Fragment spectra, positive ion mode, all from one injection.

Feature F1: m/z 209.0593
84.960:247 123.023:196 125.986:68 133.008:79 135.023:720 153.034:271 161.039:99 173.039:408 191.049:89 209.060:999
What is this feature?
Precursor ion composition C14H9O2+; no structure assigned. tR 3.4 min.

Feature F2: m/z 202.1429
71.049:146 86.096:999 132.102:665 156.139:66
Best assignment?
Likely formula C10H19NO3 ([M+H]+, ion C10H20NO3+). Class: Carboxylic acids and derivatives. tR 4.2 min.
Assigned peaks: 71.049: C4H7O+; 86.096: C5H12N+; 132.102: C6H14NO2+; 156.139: C9H18NO+

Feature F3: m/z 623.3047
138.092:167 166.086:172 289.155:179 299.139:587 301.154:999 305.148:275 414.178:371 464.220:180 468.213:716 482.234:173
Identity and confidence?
Likely formula C33H42N4O8 ([M+H]+, ion C33H43N4O8+). Class: Tetrapyrroles and derivatives. tR 4.4 min.
Assigned peaks: 138.092: C8H12NO+; 166.086: C9H12NO2+; 289.155: C16H21N2O3+; 299.139: C17H19N2O3+; 301.154: C17H21N2O3+; 414.178: C22H26N2O6+•; 464.220: C28H32O6+•; 468.213: C25H30N3O6+; 482.234: C31H32NO4+

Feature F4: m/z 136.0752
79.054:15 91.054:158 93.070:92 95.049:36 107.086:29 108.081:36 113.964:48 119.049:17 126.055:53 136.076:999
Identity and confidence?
The ion is C8H10NO+. tR 3.7 min.
Assigned peaks: 79.054: C6H7+; 91.054: C7H7+; 93.070: C7H9+; 95.049: C6H7O+; 108.081: C7H10N+; 119.049: C8H7O+; 136.076: C8H10NO+ (precursor)

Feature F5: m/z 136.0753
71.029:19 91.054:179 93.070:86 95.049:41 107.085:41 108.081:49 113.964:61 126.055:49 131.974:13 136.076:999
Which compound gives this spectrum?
The ion is C8H10NO+. tR 3.9 min.
Assigned peaks: 91.054: C7H7+; 93.070: C7H9+; 95.049: C6H7O+; 108.081: C7H10N+; 136.076: C8H10NO+ (precursor)

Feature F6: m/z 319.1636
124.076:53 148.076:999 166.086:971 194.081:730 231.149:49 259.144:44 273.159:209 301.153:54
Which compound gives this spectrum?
Likely formula C17H22N2O4 ([M+H]+, ion C17H23N2O4+). tR 4.1 min.
Assigned peaks: 124.076: C7H10NO+; 148.076: C9H10NO+; 166.086: C9H12NO2+; 194.081: C10H12NO3+; 231.149: C14H19N2O+; 259.144: C15H19N2O2+; 273.159: C16H21N2O2+

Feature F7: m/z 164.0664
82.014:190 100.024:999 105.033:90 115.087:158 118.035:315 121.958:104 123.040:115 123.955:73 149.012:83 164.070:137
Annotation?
No confident match or formula. tR 3.5 min.

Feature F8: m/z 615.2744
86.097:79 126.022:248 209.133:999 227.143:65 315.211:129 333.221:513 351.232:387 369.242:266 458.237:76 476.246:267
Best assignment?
Unknown. tR 3.7 min.

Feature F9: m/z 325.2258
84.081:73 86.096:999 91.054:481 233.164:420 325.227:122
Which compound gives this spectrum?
C21H29N2O, seen as [M]+. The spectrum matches Denatonium, CC[N+](CC)(CC(=O)Nc1c(C)cccc1C)Cc1ccccc1 (MSI level 2). Belongs to Organic acids and derivatives > Carboxylic acids and derivatives. tR 4.5 min.
Assigned peaks: 84.081: C5H10N+; 86.096: C5H12N+; 91.054: C7H7+ benzyl/tropylium; 233.164: C14H21N2O+; 325.227: C21H29N2O+ (precursor)

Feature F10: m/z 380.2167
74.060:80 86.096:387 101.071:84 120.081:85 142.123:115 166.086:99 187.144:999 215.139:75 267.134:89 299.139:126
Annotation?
Likely formula C19H29N3O5 ([M+H]+, ion C19H30N3O5+). Class: Polypeptides. tR 3.4 min.
Structure candidates for C19H29N3O5 [M+H]+, most likely first: 0.44 Thr-Ile-Phe, CCC(C)C(NC(=O)C(N)C(C)O)C(=O)NC(Cc1ccccc1)C(=O)O; 0.07 Thr-Leu-Phe, CC(C)CC(NC(=O)C(N)C(C)O)C(=O)NC(Cc1ccccc1)C(=O)O; 0.49 something else
Assigned peaks: 74.060: C3H8NO+; 86.096: C5H12N+; 101.071: C4H9N2O+; 120.081: C8H10N+; 142.123: C8H16NO+; 166.086: C9H12NO2+; 187.144: C9H19N2O2+; 215.139: C10H19N2O3+; 267.134: C13H19N2O4+; 299.139: C17H19N2O3+

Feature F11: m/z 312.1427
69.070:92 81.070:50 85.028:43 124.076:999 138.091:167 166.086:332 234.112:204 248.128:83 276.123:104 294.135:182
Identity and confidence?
The ion is C15H22NO6+. tR 3.9 min.
Assigned peaks: 69.070: C5H9+; 81.070: C6H9+; 85.028: C4H5O2+; 124.076: C7H10NO+; 138.091: C8H12NO+; 166.086: C9H12NO2+; 234.112: C13H16NO3+; 248.128: C14H18NO3+; 276.123: C15H18NO4+

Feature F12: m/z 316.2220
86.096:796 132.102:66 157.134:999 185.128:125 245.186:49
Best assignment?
Likely formula C15H29N3O4 ([M+H]+, ion C15H30N3O4+). tR 3.3 min.
Structure candidates for C15H29N3O4 [M+H]+, most likely first: 0.08 Ala-Ile-Ile, CCC(C)C(NC(=O)C(NC(=O)C(C)N)C(C)CC)C(=O)O; 0.06 Ala-Ile-Leu, CCC(C)C(NC(=O)C(C)N)C(=O)NC(CC(C)C)C(=O)O; 0.05 Ala-Leu-Ile, CCC(C)C(NC(=O)C(CC(C)C)NC(=O)C(C)N)C(=O)O; 0.03 Ala-Leu-Leu, CC(C)CC(NC(=O)C(CC(C)C)NC(=O)C(C)N)C(=O)O; 0.78 something else
Assigned peaks: 86.096: C5H12N+; 132.102: C6H14NO2+; 157.134: C8H17N2O+; 185.128: C9H17N2O2+; 245.186: C12H25N2O3+

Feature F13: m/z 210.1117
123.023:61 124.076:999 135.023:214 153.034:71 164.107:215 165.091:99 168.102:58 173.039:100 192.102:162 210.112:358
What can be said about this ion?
The ion is C11H16NO3+. tR 3.9 min.
Assigned peaks: 124.076: C7H10NO+; 164.107: C10H14NO+; 165.091: C10H13O2+; 168.102: C9H14NO2+; 192.102: C11H14NO2+; 210.112: C11H16NO3+ (precursor)

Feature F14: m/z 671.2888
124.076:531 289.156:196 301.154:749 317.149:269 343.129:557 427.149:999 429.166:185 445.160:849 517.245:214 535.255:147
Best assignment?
No annotation. tR 4.4 min.

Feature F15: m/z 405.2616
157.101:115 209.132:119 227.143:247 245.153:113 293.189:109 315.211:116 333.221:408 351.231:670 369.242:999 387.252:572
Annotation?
Likely formula C24H36O5 ([M+H]+, ion C24H37O5+). Class: Steroids and steroid derivatives. tR 4.4 min.
Structure candidates for C24H36O5 [M+H]+, most likely first: 0.15 12alpha-hydroxy-3,7-diketocholanic acid, CC(CCC(=O)O)C1CCC2C3C(=O)CC4CC(=O)CCC4(C)C3CC(O)C12C; 0.09 3alpha,12alpha-Dihydroxy-6-oxo-5beta-chol-7-en-24-oic Acid, CC(CCC(=O)O)C1CCC2C3=CC(=O)C4CC(O)CCC4(C)C3CC(O)C21C; 0.04 6,7-diketolithocholic acid, CC(CCC(=O)O)C1CCC2C3C(=O)C(=O)C4CC(O)CCC4(C)C3CCC12C; 0.04 3alpha-Hydroxy-1,7-dioxo-5beta-cholan-24-oic Acid, CC(CCC(=O)O)C1CCC2C3C(=O)CC4CC(O)CC(=O)C4(C)C3CCC12C; 0.03 2beta,3beta-Dihydroxy-6-oxo-5alpha-chol-7-en-24-oic acid, CC(CCC(=O)O)C1CCC2C3=CC(=O)C4CC(O)C(O)CC4(C)C3CCC21C; 0.65 something else
Assigned peaks: 157.101: C12H13+; 209.132: C16H17+; 227.143: C16H19O+; 245.153: C16H21O2+; 293.189: C21H25O+; 315.211: C24H27+; 333.221: C24H29O+; 351.231: C24H31O2+; 369.242: C24H33O3+; 387.252: C24H35O4+

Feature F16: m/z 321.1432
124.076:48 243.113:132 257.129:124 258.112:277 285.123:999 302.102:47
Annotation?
Likely formula C16H20N2O5 ([M+H]+, ion C16H21N2O5+). tR 3.7 min.
Assigned peaks: 124.076: C7H10NO+; 243.113: C14H15N2O2+; 257.129: C15H17N2O2+; 258.112: C15H16NO3+; 285.123: C16H17N2O3+

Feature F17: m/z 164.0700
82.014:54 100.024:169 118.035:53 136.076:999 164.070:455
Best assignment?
The ion is C9H10NO2+. Another ion of the same compound would help confirm this. tR 3.4 min.
Assigned peaks: 136.076: C8H10NO+; 164.070: C9H10NO2+ (precursor)

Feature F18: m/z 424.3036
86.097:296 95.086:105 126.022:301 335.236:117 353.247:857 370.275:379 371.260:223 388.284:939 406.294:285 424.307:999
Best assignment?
The ion is C24H42NO5+. Class: Steroids and steroid derivatives. tR 4.1 min.
Structure candidates for C24H41NO5 [M+H]+, most likely first: 0.20 CC(CCC(=O)O)C1CCC2C3C(O)CC4CC(N)(O)CCC4(C)C3CC(O)C12C; 0.19 CC(CCC(=O)O)C1CCC2C3C(CC(O)C12C)C1(C)CCC(O)CC1CC3(N)O; 0.17 CC(CCC(=O)O)C1CCC2C3C(O)CC4CC(O)CC(N)C4(C)C3CC(O)C12C; 0.07 CC(CCC(=O)O)C1CCC2(N)C3C(O)CC4CC(O)CCC4(C)C3CC(O)C12C; 0.37 something else
Assigned peaks: 86.097: C5H12N+; 95.086: C7H11+; 335.236: C24H31O+; 353.247: C24H33O2+; 370.275: C24H36NO2+; 388.284: C24H38NO3+; 406.294: C24H40NO4+; 424.307: C24H42NO5+ (precursor)

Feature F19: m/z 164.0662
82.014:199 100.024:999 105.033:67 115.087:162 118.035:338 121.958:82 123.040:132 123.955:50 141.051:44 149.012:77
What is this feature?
Unassigned. tR 4.5 min.

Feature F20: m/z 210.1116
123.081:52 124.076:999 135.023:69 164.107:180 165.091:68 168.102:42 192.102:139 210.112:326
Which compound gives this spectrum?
Likely formula C11H15NO3 ([M+H]+, ion C11H16NO3+). tR 4.0 min.
Assigned peaks: 123.081: C8H11O+; 124.076: C7H10NO+; 164.107: C10H14NO+; 165.091: C10H13O2+; 168.102: C9H14NO2+; 192.102: C11H14NO2+; 210.112: C11H16NO3+ (precursor)

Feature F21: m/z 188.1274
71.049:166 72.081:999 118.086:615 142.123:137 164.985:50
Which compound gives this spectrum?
Likely formula C9H17NO3 ([M+H]+, ion C9H18NO3+). Class: Carboxylic acids and derivatives. tR 3.7 min.
Structure candidates for C9H17NO3 [M+H]+, most likely first: 0.06 2-(butanoylamino)pentanoic acid, CCCC(=O)NC(CCC)C(=O)O; 0.06 3-methyl-2-(2-methylpropanoylamino)butanoic acid, CC(C)C(=O)NC(C(=O)O)C(C)C; 0.04 Val-C4:0, CCCC(=O)NC(C(=O)O)C(C)C (in silico); 0.84 something else
Assigned peaks: 71.049: C4H7O+; 72.081: C4H10N+; 118.086: C5H12NO2+; 142.123: C8H16NO+

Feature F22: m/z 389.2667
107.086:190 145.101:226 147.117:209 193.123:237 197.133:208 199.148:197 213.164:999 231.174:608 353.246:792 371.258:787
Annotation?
The ion is C24H37O4+. Class: Steroids and steroid derivatives. tR 4.3 min.
Assigned peaks: 107.086: C8H11+; 145.101: C11H13+; 147.117: C11H15+; 193.123: C12H17O2+; 197.133: C15H17+; 199.148: C15H19+; 213.164: C16H21+; 231.174: C16H23O+; 353.246: C24H33O2+; 371.258: C24H35O3+

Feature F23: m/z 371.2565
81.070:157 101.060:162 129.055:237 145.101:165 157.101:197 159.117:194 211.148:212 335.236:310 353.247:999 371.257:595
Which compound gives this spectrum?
The ion is C24H35O3+. Class: Steroids and steroid derivatives. tR 4.5 min.
Assigned peaks: 81.070: C6H9+; 101.060: C5H9O2+; 129.055: C6H9O3+; 145.101: C11H13+; 157.101: C12H13+; 159.117: C12H15+; 211.148: C16H19+; 335.236: C24H31O+; 353.247: C24H33O2+; 371.257: C24H35O3+ (precursor)

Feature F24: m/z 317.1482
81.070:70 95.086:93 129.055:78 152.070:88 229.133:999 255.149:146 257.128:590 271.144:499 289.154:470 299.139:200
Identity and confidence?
Likely formula C17H20N2O4 ([M+H]+, ion C17H21N2O4+). Class: Tetrapyrroles and derivatives. tR 4.2 min.
Structure candidates for C17H20N2O4 [M+H]+, most likely first: 0.11 CCC1=C(C)C(=O)NC1=Cc1[nH]c(C=O)c(CCC(=O)O)c1C (in silico); 0.05 CCC1=C(C)C(=Cc2[nH]c(C=O)c(CCC(=O)O)c2C)NC1=O (in silico); 0.84 something else
Assigned peaks: 81.070: C6H9+; 95.086: C7H11+; 129.055: C6H9O3+; 152.070: C8H10NO2+; 229.133: C14H17N2O+; 255.149: C16H19N2O+; 257.128: C15H17N2O2+; 271.144: C16H19N2O2+; 289.154: C16H21N2O3+; 299.139: C17H19N2O3+

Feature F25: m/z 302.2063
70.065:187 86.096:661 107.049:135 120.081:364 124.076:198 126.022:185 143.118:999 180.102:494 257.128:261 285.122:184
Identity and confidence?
Likely formula C14H27N3O4 ([M+H]+, ion C14H28N3O4+). tR 3.4 min.
Assigned peaks: 70.065: C4H8N+; 86.096: C5H12N+; 107.049: C7H7O+; 120.081: C8H10N+; 124.076: C7H10NO+; 143.118: C7H15N2O+

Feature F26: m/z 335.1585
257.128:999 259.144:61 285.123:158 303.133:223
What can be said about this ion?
Likely formula C17H22N2O5 ([M+H]+, ion C17H23N2O5+). tR 4.1 min.
Assigned peaks: 257.128: C15H17N2O2+; 259.144: C15H19N2O2+; 285.123: C16H17N2O3+; 303.133: C16H19N2O4+

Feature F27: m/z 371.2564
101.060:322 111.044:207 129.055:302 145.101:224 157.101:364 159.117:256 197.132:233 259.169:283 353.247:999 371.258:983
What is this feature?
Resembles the [M+H-2H2O]+ spectrum of cholic acid (CC(CCC(=O)O)C1CCC2C3C(O)CC4CC(O)CCC4(C)C3CC(O)C12C, m/z 373.2737); the precursor differs by -H2. Ion formula C24H35O3+. The scaffold is a hypothesis. May be an in-source fragment of F22. tR 4.3 min.
Assigned peaks: 101.060: C5H9O2+; 145.101: C11H13+; 157.101: C12H13+; 159.117: C12H15+; 197.132: C15H17+; 259.169: C17H23O2+; 353.247: C24H33O2+; 371.258: C24H35O3+ (precursor)

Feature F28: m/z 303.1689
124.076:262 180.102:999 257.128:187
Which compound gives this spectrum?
Ion formula probably C17H23N2O3+. tR 3.9 min.
Assigned peaks: 124.076: C7H10NO+; 180.102: C10H14NO2+; 257.128: C15H17N2O2+

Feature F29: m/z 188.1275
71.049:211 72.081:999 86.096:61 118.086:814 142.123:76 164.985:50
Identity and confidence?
Likely formula C9H17NO3 ([M+H]+, ion C9H18NO3+). Class: Carboxylic acids and derivatives. tR 3.8 min.
Structure candidates for C9H17NO3 [M+H]+, most likely first: 0.06 2-(butanoylamino)pentanoic acid, CCCC(=O)NC(CCC)C(=O)O; 0.06 3-methyl-2-(2-methylpropanoylamino)butanoic acid, CC(C)C(=O)NC(C(=O)O)C(C)C; 0.04 Val-C4:0, CCCC(=O)NC(C(=O)O)C(C)C (in silico); 0.84 something else
Assigned peaks: 71.049: C4H7O+; 72.081: C4H10N+; 86.096: C5H12N+; 118.086: C5H12NO2+; 142.123: C8H16NO+

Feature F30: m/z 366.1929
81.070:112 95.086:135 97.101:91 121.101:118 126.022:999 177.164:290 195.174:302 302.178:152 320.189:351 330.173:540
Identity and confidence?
Likely formula C16H31NO6S ([M+H]+, ion C16H32NO6S+). Class: Fatty Acyls. tR 4.4 min.
Structure candidates for C16H31NO6S [M+H]+, most likely first: 0.18 O=C(O)CCCCCCCCCCCCC(=O)NCCS(=O)(=O)O (in silico); 0.82 something else
Assigned peaks: 81.070: C6H9+; 95.086: C7H11+; 97.101: C7H13+; 121.101: C9H13+; 126.022: C2H8NO3S+; 177.164: C13H21+; 195.174: C13H23O+; 302.178: C15H28NO3S+; 320.189: C15H30NO4S+; 330.173: C16H28NO4S+

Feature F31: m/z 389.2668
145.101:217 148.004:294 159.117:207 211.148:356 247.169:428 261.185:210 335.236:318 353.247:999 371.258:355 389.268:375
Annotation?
The ion is C24H37O4+. Class: Steroids and steroid derivatives. tR 4.4 min.
Assigned peaks: 145.101: C11H13+; 159.117: C12H15+; 211.148: C16H19+; 247.169: C16H23O2+; 261.185: C17H25O2+; 335.236: C24H31O+; 353.247: C24H33O2+; 371.258: C24H35O3+; 389.268: C24H37O4+ (precursor)

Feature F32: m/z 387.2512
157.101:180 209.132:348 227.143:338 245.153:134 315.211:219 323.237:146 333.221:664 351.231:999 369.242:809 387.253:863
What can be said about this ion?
Level 3: related to the [M+H-H2O]+ ion of Dehydrocholic acid, CC(CCC(=O)O)C1CCC2C3C(=O)CC4CC(=O)CCC4(C)C3CC(=O)C12C, with +H2 (+2.0157 Da). Ion formula C24H35O4+. Treat the relationship as a lead only. tR 4.5 min.
Assigned peaks: 157.101: C12H13+; 209.132: C16H17+; 227.143: C16H19O+; 245.153: C16H21O2+; 323.237: C23H31O+; 333.221: C24H29O+; 351.231: C24H31O2+; 369.242: C24H33O3+; 387.253: C24H35O4+ (precursor)

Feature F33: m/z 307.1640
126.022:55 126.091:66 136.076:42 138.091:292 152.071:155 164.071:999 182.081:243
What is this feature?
The ion is C16H23N2O4+. tR 3.6 min.
Assigned peaks: 126.091: C7H12NO+; 136.076: C8H10NO+; 138.091: C8H12NO+; 152.071: C8H10NO2+; 164.071: C9H10NO2+; 182.081: C9H12NO3+

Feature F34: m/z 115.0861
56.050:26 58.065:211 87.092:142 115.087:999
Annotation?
The ion is C5H11N2O+. May be an in-source fragment. tR 4.3 min.
Assigned peaks: 56.050: C3H6N+; 58.065: C3H8N+; 87.092: C4H11N2+; 115.087: C5H11N2O+ (precursor)

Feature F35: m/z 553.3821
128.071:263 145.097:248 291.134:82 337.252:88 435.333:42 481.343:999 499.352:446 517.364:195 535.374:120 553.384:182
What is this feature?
Likely formula C30H52N2O7 ([M+H]+, ion C30H53N2O7+). Class: Steroids and steroid derivatives. tR 4.3 min.
Structure candidates for C30H52N2O7 [M+H]+, most likely first: 0.15 CC(CCC(=O)NC(CCC(O)CN)C(=O)O)C1CCC2C3C(O)CC4CC(O)CCC4(C)C3CC(O)C12C (in silico); 0.03 CC(CCC(=O)NC(CC(O)CCN)C(=O)O)C1CCC2C3C(O)CC4CC(O)CCC4(C)C3CC(O)C12C (in silico); 0.03 CC(CCC(=O)NC(C(=O)O)C(O)CCCN)C1CCC2C3C(O)CC4CC(O)CCC4(C)C3CC(O)C12C (in silico); 0.79 something else
Assigned peaks: 128.071: C6H10NO2+; 145.097: C6H13N2O2+; 291.134: C15H19N2O4+; 435.333: C23H47O7+; 481.343: C30H45N2O3+; 499.352: C30H47N2O4+; 517.364: C30H49N2O5+; 535.374: C30H51N2O6+; 553.384: C30H53N2O7+ (precursor)

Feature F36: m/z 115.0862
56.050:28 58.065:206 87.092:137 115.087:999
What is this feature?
The ion is C5H11N2O+. May be an in-source fragment. tR 4.4 min.
Assigned peaks: 56.050: C3H6N+; 58.065: C3H8N+; 87.092: C4H11N2+; 115.087: C5H11N2O+ (precursor)

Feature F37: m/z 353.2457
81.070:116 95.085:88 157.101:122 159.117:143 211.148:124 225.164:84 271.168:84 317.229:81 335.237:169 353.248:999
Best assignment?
The ion is C24H33O2+. Class: Steroids and steroid derivatives. May be an in-source fragment. tR 4.4 min.
Assigned peaks: 81.070: C6H9+; 95.085: C7H11+; 157.101: C12H13+; 159.117: C12H15+; 211.148: C16H19+; 225.164: C17H21+; 271.168: C18H23O2+; 335.237: C24H31O+; 353.248: C24H33O2+ (precursor)

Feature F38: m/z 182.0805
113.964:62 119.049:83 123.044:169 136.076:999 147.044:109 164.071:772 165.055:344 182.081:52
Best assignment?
C9H11NO3, [M+H]+: Tyrosine or an isomer (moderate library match). NC(Cc1ccc(O)cc1)C(=O)O. Class: Organic acids and derivatives > Carboxylic acids and derivatives. tR 3.4 min.
Assigned peaks: 119.049: C8H7O+; 123.044: C7H7O2+; 136.076: C8H10NO+; 147.044: C9H7O2+; 165.055: C9H9O3+; 182.081: C9H12NO3+ (precursor)

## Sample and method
Sample origin: Panthera tigris
MS platform: Q Exactive
Preparation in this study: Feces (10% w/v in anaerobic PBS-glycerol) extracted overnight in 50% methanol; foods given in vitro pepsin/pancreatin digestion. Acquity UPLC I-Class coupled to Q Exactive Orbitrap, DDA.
Run details: material: feces; method: LC-MS/MS, Q Exactive, DDA; extract: 50% methanol
Project: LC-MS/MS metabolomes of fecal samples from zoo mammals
